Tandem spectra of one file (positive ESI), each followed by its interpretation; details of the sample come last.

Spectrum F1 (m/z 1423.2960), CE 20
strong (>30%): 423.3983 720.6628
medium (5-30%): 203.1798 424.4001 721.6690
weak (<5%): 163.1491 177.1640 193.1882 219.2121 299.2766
Ion C98H168NO4+, likely [2M+NH4]+ of C49H82O2; structure open. This ion alone may not settle the call. Estimated probability 0.91. RT 9.1 min.
Assigned peaks: 203.1798 = C15H23+; 423.3983 = C31H51+

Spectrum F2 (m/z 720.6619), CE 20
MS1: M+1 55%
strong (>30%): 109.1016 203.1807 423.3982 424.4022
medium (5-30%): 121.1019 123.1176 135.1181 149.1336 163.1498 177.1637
Ion formula C49H86NO2+; adduct and structure open. Estimated probability 0.98. RT 9.1 min.
Assigned peaks: 109.1016 = C8H13+; 123.1176 = C9H15+; 149.1336 = C11H17+; 177.1637 = C13H21+; 203.1807 = C15H23+; 423.3982 = C31H51+

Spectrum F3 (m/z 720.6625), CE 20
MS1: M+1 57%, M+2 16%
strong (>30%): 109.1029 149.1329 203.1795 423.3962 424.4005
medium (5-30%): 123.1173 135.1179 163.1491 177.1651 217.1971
Ion C49H86NO2+, likely [M+NH4]+ of C49H82O2; structure open. Estimated probability 0.93. RT 9.2 min.
Assigned peaks: 123.1173 = C9H15+; 135.1179 = C10H15+; 149.1329 = C11H17+; 163.1491 = C12H19+; 177.1651 = C13H21+; 203.1795 = C15H23+; 423.3962 = C31H51+

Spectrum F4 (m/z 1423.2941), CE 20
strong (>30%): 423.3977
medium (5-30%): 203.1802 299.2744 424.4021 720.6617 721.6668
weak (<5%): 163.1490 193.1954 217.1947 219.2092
Ion C98H168NO4+, likely [2M+NH4]+ of C49H82O2; structure open. This ion alone may not settle the call. Estimated probability 0.91. RT 9.2 min.
Assigned peaks: 193.1954 = C14H25+; 203.1802 = C15H23+; 299.2744 = C22H35+; 423.3977 = C31H51+

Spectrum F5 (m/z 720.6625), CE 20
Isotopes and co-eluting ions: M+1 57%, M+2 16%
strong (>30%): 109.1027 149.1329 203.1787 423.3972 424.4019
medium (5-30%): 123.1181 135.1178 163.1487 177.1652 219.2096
Ion C49H86NO2+, likely [M+NH4]+ of C49H82O2; structure open. Estimated probability 0.95. RT 9.2 min.
Assigned peaks: 135.1178 = C10H15+; 149.1329 = C11H17+; 163.1487 = C12H19+; 203.1787 = C15H23+; 219.2096 = C16H27+; 423.3972 = C31H51+

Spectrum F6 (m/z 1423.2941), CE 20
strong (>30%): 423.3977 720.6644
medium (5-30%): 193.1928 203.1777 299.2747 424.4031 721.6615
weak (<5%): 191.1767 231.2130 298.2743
Ion C98H168NO4+, likely [2M+NH4]+ of C49H82O2; structure open. This ion alone may not settle the call. Estimated probability 0.91. RT 9.2 min.
Assigned peaks: 299.2747 = C22H35+; 423.3977 = C31H51+

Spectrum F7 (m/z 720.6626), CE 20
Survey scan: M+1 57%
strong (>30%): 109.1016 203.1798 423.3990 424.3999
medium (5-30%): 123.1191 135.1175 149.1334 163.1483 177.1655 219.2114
Ion formula C49H86NO2+; adduct and structure open. Estimated probability 0.98. RT 9.2 min.
Assigned peaks: 109.1016 = C8H13+; 135.1175 = C10H15+; 149.1334 = C11H17+; 163.1483 = C12H19+; 203.1798 = C15H23+; 219.2114 = C16H27+; 423.3990 = C31H51+

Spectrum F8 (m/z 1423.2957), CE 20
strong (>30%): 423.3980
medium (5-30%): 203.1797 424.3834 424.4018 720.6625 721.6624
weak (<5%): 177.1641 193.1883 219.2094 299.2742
Ion C98H168NO4+, likely [2M+NH4]+ of C49H82O2; structure open. This ion alone may not settle the call. Estimated probability 0.91. RT 9.2 min.
Assigned peaks: 203.1797 = C15H23+; 299.2742 = C22H35+; 423.3980 = C31H51+

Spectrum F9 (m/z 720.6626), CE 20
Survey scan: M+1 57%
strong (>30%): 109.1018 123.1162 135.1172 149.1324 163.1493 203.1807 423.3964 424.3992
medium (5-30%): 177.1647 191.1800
Ion formula C49H86NO2+; adduct and structure open. Estimated probability 0.98. RT 9.2 min.
Assigned peaks: 109.1018 = C8H13+; 123.1162 = C9H15+; 135.1172 = C10H15+; 149.1324 = C11H17+; 163.1493 = C12H19+; 177.1647 = C13H21+; 191.1800 = C14H23+; 203.1807 = C15H23+; 423.3964 = C31H51+

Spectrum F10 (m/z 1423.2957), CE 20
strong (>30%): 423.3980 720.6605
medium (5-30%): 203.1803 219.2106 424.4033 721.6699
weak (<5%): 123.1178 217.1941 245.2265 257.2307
Ion C98H168NO4+, likely [2M+NH4]+ of C49H82O2; structure open. This ion alone may not settle the call. Estimated probability 0.91. RT 9.2 min.
Assigned peaks: 203.1803 = C15H23+; 219.2106 = C16H27+; 423.3980 = C31H51+

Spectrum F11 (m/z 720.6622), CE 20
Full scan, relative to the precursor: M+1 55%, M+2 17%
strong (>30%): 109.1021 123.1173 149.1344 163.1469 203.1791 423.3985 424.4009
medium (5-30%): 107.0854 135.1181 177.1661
Ion C49H86NO2+, likely [M+NH4]+ of C49H82O2; structure open. Estimated probability 0.98. RT 9.2 min.
Assigned peaks: 107.0854 = C8H11+; 109.1021 = C8H13+; 123.1173 = C9H15+; 203.1791 = C15H23+; 423.3985 = C31H51+
Chance of each structure for C49H82O2 [M+NH4]+: C=C(CCC(C)C1CCC2(C)C3CCC4C(C)(C)C(OC(=O)CCCCCCCC=CCC=CCCCCC)CCC45CC35CCC12C)C(C)C, p=0.11; other, p=0.89

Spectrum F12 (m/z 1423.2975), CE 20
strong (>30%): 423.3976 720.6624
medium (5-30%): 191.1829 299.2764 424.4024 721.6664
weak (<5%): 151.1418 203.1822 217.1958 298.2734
Ion C98H168NO4+, likely [2M+NH4]+ of C49H82O2; structure open. This ion alone may not settle the call. Estimated probability 0.91. RT 9.2 min.
Assigned peaks: 423.3976 = C31H51+

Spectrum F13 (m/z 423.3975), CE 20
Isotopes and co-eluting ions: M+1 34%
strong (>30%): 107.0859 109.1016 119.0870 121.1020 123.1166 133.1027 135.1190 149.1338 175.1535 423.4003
Ion formula C31H51+; adduct and structure open. May be an in-source fragment. Estimated probability 0.96. RT 9.2 min.
Assigned peaks: 107.0859 = C8H11+; 109.1016 = C8H13+; 123.1166 = C9H15+; 423.4003 = C31H51+ precursor

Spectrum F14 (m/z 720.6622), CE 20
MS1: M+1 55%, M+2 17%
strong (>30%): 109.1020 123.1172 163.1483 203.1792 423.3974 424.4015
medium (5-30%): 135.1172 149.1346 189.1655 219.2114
Ion formula C49H86NO2+; adduct and structure open. Estimated probability 0.99. RT 9.2 min.
Assigned peaks: 109.1020 = C8H13+; 123.1172 = C9H15+; 135.1172 = C10H15+; 163.1483 = C12H19+; 203.1792 = C15H23+; 219.2114 = C16H27+; 423.3974 = C31H51+

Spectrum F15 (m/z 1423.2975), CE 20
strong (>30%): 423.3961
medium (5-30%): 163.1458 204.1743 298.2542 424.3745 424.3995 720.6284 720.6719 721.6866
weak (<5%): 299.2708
Ion C98H168NO4+, likely [2M+NH4]+ of C49H82O2; structure open. This ion alone may not settle the call. Estimated probability 0.91. RT 9.2 min.
Assigned peaks: 204.1743 = C14H22N+; 298.2542 = C21H32N+; 423.3961 = C31H51+

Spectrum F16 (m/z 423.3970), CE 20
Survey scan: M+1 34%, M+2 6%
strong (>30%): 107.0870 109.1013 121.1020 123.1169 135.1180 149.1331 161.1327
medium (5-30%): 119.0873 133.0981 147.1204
Ion formula C31H51+; adduct and structure open. May be an in-source fragment. Estimated probability 0.96. RT 9.2 min.
Assigned peaks: 109.1013 = C8H13+; 123.1169 = C9H15+; 149.1331 = C11H17+; 161.1327 = C12H17+

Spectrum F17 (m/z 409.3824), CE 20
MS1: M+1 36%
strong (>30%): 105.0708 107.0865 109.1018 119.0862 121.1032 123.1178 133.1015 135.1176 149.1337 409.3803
Ion formula C30H49+; adduct and structure open. Estimated probability 0.97. RT 9.3 min.
Assigned peaks: 105.0708 = C8H9+; 107.0865 = C8H11+; 109.1018 = C8H13+; 119.0862 = C9H11+; 123.1178 = C9H15+; 133.1015 = C10H13+; 135.1176 = C10H15+; 409.3803 = C30H49+ precursor

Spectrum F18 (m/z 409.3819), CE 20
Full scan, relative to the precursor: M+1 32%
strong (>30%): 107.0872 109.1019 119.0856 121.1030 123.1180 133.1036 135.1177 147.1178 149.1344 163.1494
Ion formula C30H49+; adduct and structure open. Estimated probability 1.00. RT 9.3 min.
Assigned peaks: 109.1019 = C8H13+; 119.0856 = C9H11+; 123.1180 = C9H15+; 135.1177 = C10H15+; 147.1178 = C11H15+

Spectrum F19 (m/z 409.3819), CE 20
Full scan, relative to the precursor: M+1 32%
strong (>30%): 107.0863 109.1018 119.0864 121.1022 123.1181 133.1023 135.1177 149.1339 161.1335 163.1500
Ion formula C30H49+; adduct and structure open. Estimated probability 1.00. RT 9.3 min.
Assigned peaks: 107.0863 = C8H11+; 109.1018 = C8H13+; 119.0864 = C9H11+; 133.1023 = C10H13+; 135.1177 = C10H15+; 161.1335 = C12H17+

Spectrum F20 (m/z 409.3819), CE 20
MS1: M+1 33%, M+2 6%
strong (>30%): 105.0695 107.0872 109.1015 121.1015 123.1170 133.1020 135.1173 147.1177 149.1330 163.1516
Ion formula C30H49+; adduct and structure open. Estimated probability 1.00. RT 9.3 min.
Assigned peaks: 105.0695 = C8H9+; 109.1015 = C8H13+; 123.1170 = C9H15+; 133.1020 = C10H13+; 135.1173 = C10H15+; 147.1177 = C11H15+; 149.1330 = C11H17+

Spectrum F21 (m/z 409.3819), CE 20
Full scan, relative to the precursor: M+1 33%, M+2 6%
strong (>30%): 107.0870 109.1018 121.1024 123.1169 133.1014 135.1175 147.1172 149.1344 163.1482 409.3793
Ion formula C30H49+; adduct and structure open. May be an in-source fragment. Estimated probability 0.97. RT 9.4 min.
Assigned peaks: 109.1018 = C8H13+; 123.1169 = C9H15+; 133.1014 = C10H13+; 135.1175 = C10H15+; 147.1172 = C11H15+; 163.1482 = C12H19+; 409.3793 = C30H49+ precursor

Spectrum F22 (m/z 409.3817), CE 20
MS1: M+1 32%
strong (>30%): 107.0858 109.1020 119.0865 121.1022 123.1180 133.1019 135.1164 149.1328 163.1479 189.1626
Ion formula C30H49+; adduct and structure open. May be an in-source fragment. Estimated probability 1.00. RT 9.4 min.
Assigned peaks: 107.0858 = C8H11+; 109.1020 = C8H13+; 119.0865 = C9H11+; 123.1180 = C9H15+; 133.1019 = C10H13+; 135.1164 = C10H15+; 149.1328 = C11H17+; 163.1479 = C12H19+; 189.1626 = C14H21+

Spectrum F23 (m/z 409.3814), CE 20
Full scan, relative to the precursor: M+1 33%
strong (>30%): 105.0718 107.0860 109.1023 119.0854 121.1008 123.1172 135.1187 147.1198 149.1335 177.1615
Ion formula C30H49+; adduct and structure open. May be an in-source fragment. Estimated probability 1.00. RT 9.4 min.
Assigned peaks: 107.0860 = C8H11+; 109.1023 = C8H13+; 119.0854 = C9H11+; 123.1172 = C9H15+; 149.1335 = C11H17+

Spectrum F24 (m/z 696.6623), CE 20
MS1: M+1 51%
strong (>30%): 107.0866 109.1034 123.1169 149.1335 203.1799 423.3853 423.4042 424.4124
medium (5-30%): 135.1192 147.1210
Ion formula C47H86NO2+; adduct and structure open. Estimated probability 0.96. RT 9.5 min.
Assigned peaks: 107.0866 = C8H11+; 123.1169 = C9H15+; 149.1335 = C11H17+; 203.1799 = C15H23+; 423.3853 = C30H49N+•; 424.4124 = C27H54NO2+

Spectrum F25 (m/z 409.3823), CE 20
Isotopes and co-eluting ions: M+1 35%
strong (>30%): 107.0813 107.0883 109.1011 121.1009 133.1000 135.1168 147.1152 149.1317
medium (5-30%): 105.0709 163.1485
Ion formula C30H49+; adduct and structure open. Estimated probability 0.97. RT 10.0 min.
Assigned peaks: 105.0709 = C8H9+; 109.1011 = C8H13+; 135.1168 = C10H15+; 149.1317 = C11H17+; 163.1485 = C12H19+

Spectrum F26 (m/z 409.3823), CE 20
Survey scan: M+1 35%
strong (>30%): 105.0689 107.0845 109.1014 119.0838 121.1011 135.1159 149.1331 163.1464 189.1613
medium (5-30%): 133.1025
Ion formula C30H49+; adduct and structure open. Estimated probability 0.97. RT 10.0 min.
Assigned peaks: 105.0689 = C8H9+; 107.0845 = C8H11+; 109.1014 = C8H13+; 135.1159 = C10H15+; 149.1331 = C11H17+

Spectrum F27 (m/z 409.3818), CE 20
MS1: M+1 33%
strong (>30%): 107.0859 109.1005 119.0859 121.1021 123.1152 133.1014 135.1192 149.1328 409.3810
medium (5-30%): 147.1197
Ion formula C30H49+; adduct and structure open. Estimated probability 1.00. RT 10.0 min.
Assigned peaks: 107.0859 = C8H11+; 109.1005 = C8H13+; 119.0859 = C9H11+; 133.1014 = C10H13+; 149.1328 = C11H17+; 409.3810 = C30H49+ precursor

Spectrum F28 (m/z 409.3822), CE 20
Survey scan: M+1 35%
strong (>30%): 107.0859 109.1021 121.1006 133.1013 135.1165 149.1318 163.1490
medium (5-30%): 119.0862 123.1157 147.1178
Ion formula C30H49+; adduct and structure open. Estimated probability 1.00. RT 10.0 min.
Assigned peaks: 107.0859 = C8H11+; 109.1021 = C8H13+; 119.0862 = C9H11+; 123.1157 = C9H15+; 133.1013 = C10H13+; 135.1165 = C10H15+; 147.1178 = C11H15+; 149.1318 = C11H17+; 163.1490 = C12H19+

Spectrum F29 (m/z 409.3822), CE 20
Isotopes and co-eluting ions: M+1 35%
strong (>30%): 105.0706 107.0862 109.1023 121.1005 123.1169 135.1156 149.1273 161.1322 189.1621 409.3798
Ion formula C30H49+; adduct and structure open. Estimated probability 1.00. RT 10.0 min.
Assigned peaks: 105.0706 = C8H9+; 107.0862 = C8H11+; 109.1023 = C8H13+; 123.1169 = C9H15+; 161.1322 = C12H17+; 409.3798 = C30H49+ precursor

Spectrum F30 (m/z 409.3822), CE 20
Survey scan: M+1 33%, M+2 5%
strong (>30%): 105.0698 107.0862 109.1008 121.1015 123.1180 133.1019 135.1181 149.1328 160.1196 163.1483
Ion formula C30H49+; adduct and structure open. Estimated probability 1.00. RT 10.0 min.
Assigned peaks: 105.0698 = C8H9+; 107.0862 = C8H11+; 109.1008 = C8H13+; 133.1019 = C10H13+; 149.1328 = C11H17+; 163.1483 = C12H19+

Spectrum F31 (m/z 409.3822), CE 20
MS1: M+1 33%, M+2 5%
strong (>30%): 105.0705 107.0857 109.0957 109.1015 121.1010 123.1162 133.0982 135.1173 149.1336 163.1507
Ion formula C30H49+; adduct and structure open. Estimated probability 0.95. RT 10.1 min.
Assigned peaks: 105.0705 = C8H9+; 107.0857 = C8H11+; 109.1015 = C8H13+; 123.1162 = C9H15+; 135.1173 = C10H15+; 149.1336 = C11H17+

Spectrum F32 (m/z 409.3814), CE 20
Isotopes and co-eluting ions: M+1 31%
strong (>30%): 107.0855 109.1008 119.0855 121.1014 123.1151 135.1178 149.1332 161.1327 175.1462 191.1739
Ion formula C30H49+; adduct and structure open. Estimated probability 1.00. RT 10.1 min.
Assigned peaks: 107.0855 = C8H11+; 109.1008 = C8H13+; 119.0855 = C9H11+; 135.1178 = C10H15+; 149.1332 = C11H17+; 161.1327 = C12H17+

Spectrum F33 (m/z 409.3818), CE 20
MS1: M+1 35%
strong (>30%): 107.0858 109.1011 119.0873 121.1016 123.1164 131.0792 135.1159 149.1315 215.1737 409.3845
Ion formula C30H49+; adduct and structure open. Estimated probability 0.97. RT 10.1 min.
Assigned peaks: 107.0858 = C8H11+; 109.1011 = C8H13+; 123.1164 = C9H15+; 135.1159 = C10H15+; 149.1315 = C11H17+; 409.3845 = C30H49+ precursor

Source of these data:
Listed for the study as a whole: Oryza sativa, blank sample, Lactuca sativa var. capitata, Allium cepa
Acquired on: Waters Xevo G2 Q-Tof
Sample: organism: Musa x paradisiaca; tissue: pericarp
Title: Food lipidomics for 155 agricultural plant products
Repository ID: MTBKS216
